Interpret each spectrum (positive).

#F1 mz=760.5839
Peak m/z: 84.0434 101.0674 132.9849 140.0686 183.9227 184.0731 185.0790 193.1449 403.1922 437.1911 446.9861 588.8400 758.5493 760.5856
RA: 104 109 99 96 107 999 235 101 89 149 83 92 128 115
Level 3: PC 34:1 | C42H82NO8P | [M+H]+. RT 6.2 min.
Annotated peaks: 84.0434 C4H6NO+; 760.5856 C42H83NO8P+ precursor

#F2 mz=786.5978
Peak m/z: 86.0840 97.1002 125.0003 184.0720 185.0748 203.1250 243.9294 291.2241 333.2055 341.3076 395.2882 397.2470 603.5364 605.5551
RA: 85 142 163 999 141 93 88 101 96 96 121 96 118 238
Fragments are those of a phosphatidylcholine. Mass fits PC 36:2, C44H84NO8P, as [M+H]+. RT 6.6 min.
Annotated peaks: 97.1002 C7H13+; 125.0003 C2H6O4P+; 333.2055 C20H29O4+; 397.2470 C22H38O4P+; 603.5364 C39H71O4+ (C5H14NO4P lost)

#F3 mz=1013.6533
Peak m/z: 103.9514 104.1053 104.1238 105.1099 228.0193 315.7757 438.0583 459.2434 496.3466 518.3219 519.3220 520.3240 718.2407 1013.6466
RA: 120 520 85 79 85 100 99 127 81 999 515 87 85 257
Composition C48H100N2NaO14P2+; not identified further. Another ion of the same compound would help confirm this. RT 6.8 min.
Annotated peaks: 104.1053 C5H14NO+; 1013.6466 C48H100N2NaO14P2+ precursor

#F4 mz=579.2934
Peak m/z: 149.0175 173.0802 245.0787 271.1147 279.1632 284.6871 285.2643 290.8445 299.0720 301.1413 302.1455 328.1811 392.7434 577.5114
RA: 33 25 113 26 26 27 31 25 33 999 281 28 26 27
Composition C32H44NaO8+; not identified further. RT 7.3 min.

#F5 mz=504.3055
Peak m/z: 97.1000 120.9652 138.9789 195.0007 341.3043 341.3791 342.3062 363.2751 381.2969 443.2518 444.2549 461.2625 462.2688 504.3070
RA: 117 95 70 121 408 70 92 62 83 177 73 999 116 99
Composition C23H48NNaO7P+; not identified further. Likely class: Glycerophospholipids. RT 7.4 min.
Annotated peaks: 97.1000 C7H13+; 138.9789 C2H4O5P+; 195.0007 C3H9NaO6P+; 341.3043 C21H41O3+ (C2H7NNaO4P lost); 381.2969 C21H42NaO4+ (C2H6NO3P lost); 443.2518 C21H41NaO6P+ (C2H7NO lost); 461.2625 C21H43NaO7P+ (C2H5N lost); 504.3070 C23H48NNaO7P+ precursor

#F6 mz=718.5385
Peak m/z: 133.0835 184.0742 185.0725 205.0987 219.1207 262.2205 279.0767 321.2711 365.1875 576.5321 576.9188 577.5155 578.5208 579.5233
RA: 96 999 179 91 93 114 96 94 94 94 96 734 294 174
Composition C39H77NO8P+; not identified further. RT 7.6 min.
Annotated peaks: 219.1207 C10H19O5+; 279.0767 C14H16O4P+; 576.5321 C37H70NO3+ (C2H7O5P lost); 577.5155 C37H69O4+ (C2H8NO4P lost)

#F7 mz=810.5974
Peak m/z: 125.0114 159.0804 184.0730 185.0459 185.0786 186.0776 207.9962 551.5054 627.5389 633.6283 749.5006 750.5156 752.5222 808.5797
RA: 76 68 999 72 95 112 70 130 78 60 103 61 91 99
[M+H]+ of PC 38:4, C46H84NO8P (rule-based lipid annotation). RT 8.1 min.
Annotated peaks: 159.0804 C11H11O+; 752.5222 C42H75NO8P+ (C4H10 lost)

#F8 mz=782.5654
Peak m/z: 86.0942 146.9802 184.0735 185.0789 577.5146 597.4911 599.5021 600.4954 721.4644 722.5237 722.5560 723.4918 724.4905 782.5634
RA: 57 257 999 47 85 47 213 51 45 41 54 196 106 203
Composition C42H82NNaO8P+; not identified further. Likely class: Glycerophospholipids. RT 8.4 min.
Annotated peaks: 146.9802 C2H5NaO4P+; 600.4954 C36H67NNaO4+ (C6H15O4P lost); 723.4918 C39H73NaO8P+ (C3H9N lost); 724.4905 C38H72NNaO8P+ (C4H10 lost); 782.5634 C42H82NNaO8P+ precursor

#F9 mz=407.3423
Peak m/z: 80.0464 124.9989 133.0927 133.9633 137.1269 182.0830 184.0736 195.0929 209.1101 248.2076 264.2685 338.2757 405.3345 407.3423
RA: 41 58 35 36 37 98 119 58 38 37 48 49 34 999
No annotation. RT 8.6 min.

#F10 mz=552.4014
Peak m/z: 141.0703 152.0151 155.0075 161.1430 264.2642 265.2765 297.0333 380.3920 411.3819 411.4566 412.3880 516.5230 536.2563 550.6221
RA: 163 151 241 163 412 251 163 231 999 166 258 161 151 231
Lipid: LPE 23:0 (C28H58NO7P, [M+H]+). RT 9.3 min.
Annotated peaks: 141.0703 C11H9+; 411.3819 C26H51O3+ (C2H8NO4P lost)

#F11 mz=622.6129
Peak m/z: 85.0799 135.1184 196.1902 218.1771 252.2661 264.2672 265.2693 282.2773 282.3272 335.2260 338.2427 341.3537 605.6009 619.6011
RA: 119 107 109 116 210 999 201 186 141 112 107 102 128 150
Fragments are those of a ceramide. Mass fits Cer 18:1;O2/22:0, C40H79NO3, as [M+H]+. RT 9.9 min.
Annotated peaks: 252.2661 C17H34N+; 264.2672 C18H34N+; 282.2773 C18H36NO+

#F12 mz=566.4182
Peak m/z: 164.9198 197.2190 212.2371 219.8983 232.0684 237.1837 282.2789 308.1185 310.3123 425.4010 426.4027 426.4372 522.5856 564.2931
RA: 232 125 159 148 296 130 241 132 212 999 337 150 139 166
Lipid: LPE 24:0 (C29H60NO7P, [M+H]+). RT 10.0 min.
Annotated peaks: 212.2371 C14H30N+; 237.1837 C15H25O2+; 282.2789 C18H36NO+; 425.4010 C27H53O3+ (C2H8NO4P lost)

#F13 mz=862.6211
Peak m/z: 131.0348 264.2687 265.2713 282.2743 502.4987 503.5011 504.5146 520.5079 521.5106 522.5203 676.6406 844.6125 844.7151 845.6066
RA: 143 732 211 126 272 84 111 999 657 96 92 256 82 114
Tentative: Hex2Cer 18:1;O2/16:0 (C46H87NO13, [M+H]+). (dihexosylceramide). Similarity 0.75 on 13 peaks. RT 10.4 min.
Annotated peaks: 264.2687 C18H34N+; 502.4987 C34H64NO+; 504.5146 C34H66NO+; 520.5079 C34H66NO2+; 522.5203 C34H68NO2+; 844.6125 C46H86NO12+ (H2O lost)

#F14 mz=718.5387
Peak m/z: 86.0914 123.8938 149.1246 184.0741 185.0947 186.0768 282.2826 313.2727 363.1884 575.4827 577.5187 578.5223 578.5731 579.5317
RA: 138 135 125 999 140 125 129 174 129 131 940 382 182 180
Composition C39H77NO8P+; not identified further. Likely class: Glycerophospholipids. RT 10.4 min.
Annotated peaks: 313.2727 C19H37O3+; 577.5187 C37H69O4+ (C2H8NO4P lost); 579.5317 C37H71O4+ (C2H6NO4P lost)

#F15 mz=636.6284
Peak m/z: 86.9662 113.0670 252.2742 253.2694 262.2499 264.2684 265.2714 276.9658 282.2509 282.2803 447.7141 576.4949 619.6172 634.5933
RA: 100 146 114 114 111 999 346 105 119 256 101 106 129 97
ceramide; Cer 18:1;O2/23:0; C41H81NO3; [M+H]+. RT 10.7 min.
Annotated peaks: 262.2499 C18H32N+; 264.2684 C18H34N+; 282.2803 C18H36NO+

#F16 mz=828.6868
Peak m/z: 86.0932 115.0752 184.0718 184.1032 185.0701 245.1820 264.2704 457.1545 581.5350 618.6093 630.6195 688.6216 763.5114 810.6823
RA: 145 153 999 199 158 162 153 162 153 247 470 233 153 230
ether phosphatidylcholine; PC O-40:2; C48H94NO7P; [M+H]+. RT 10.8 min.
Annotated peaks: 115.0752 C6H11O2+; 630.6195 C42H80NO2+ (C6H15O5P lost); 688.6216 C44H82NO4+ (C4H13O3P lost)

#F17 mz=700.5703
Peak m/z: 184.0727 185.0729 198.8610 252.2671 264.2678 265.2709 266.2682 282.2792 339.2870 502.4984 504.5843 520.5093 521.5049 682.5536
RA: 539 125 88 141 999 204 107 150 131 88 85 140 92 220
Head-group and chain ions give hexosylceramide: HexCer 18:1;O2/16:0, C40H77NO8, [M+H]+. RT 10.9 min.
Annotated peaks: 252.2671 C17H34N+; 264.2678 C18H34N+; 282.2792 C18H36NO+; 339.2870 C21H39O3+; 502.4984 C34H64NO+ (C6H14O7 lost); 520.5093 C34H66NO2+ (C6H12O6 lost); 521.5049 C38H65+ (C2H13NO8 lost); 682.5536 C40H76NO7+ (H2O lost)

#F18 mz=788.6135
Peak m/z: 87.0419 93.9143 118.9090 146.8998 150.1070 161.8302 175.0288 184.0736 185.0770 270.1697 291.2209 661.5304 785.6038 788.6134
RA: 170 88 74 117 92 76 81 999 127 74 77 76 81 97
Level 3: PC 36:1 | C44H86NO8P | [M+H]+. RT 12.3 min.
Annotated peaks: 270.1697 C14H24NO4+; 661.5304 C41H74O4P+ (C3H13NO4 lost); 788.6134 C44H87NO8P+ precursor

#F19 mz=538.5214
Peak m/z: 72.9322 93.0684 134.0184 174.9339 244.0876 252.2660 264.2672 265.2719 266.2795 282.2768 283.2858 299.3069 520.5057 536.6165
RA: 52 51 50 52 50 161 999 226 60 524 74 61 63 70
Fragments are those of a ceramide. Mass fits Cer 18:1;O2/16:0, C34H67NO3, as [M+H]+. RT 12.5 min.
Annotated peaks: 93.0684 C7H9+; 252.2660 C17H34N+; 264.2672 C18H34N+; 282.2768 C18H36NO+; 520.5057 C34H66NO2+ (H2O lost)

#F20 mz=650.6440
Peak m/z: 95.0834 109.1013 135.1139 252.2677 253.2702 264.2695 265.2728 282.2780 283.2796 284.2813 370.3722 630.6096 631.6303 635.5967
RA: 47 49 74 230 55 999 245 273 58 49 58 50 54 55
Fragments are those of a ceramide. Mass fits Cer 18:1;O2/24:0, C42H83NO3, as [M+H]+. RT 12.7 min.
Annotated peaks: 109.1013 C8H13+; 252.2677 C17H34N+; 264.2695 C18H34N+; 282.2780 C18H36NO+

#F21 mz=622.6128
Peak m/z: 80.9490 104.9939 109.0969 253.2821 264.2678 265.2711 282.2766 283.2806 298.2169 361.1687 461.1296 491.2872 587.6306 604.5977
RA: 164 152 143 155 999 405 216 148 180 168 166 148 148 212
Lipid: Cer 18:1;O2/22:0 (C40H79NO3, [M+H]+). RT 13.2 min.
Annotated peaks: 264.2678 C18H34N+; 282.2766 C18H36NO+; 604.5977 C40H78NO2+ (H2O lost)

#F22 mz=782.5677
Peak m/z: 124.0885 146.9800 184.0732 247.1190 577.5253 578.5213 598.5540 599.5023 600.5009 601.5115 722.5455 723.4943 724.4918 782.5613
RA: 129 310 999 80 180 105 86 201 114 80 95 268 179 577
Composition C42H82NNaO8P+; not identified further. Likely class: Glycerophospholipids. RT 13.2 min.
Annotated peaks: 146.9800 C2H5NaO4P+; 723.4943 C39H73NaO8P+ (C3H9N lost); 724.4918 C38H72NNaO8P+ (C4H10 lost); 782.5613 C42H82NNaO8P+ precursor

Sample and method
Organism listed for the study: Homo sapiens
Mass spectrometer: maXis
Preparation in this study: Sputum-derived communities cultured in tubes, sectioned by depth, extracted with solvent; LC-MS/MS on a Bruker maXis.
Sample: material: sputum culture section
Data set: 3D WinCF Tubes
Keywords: cystic fibrosis
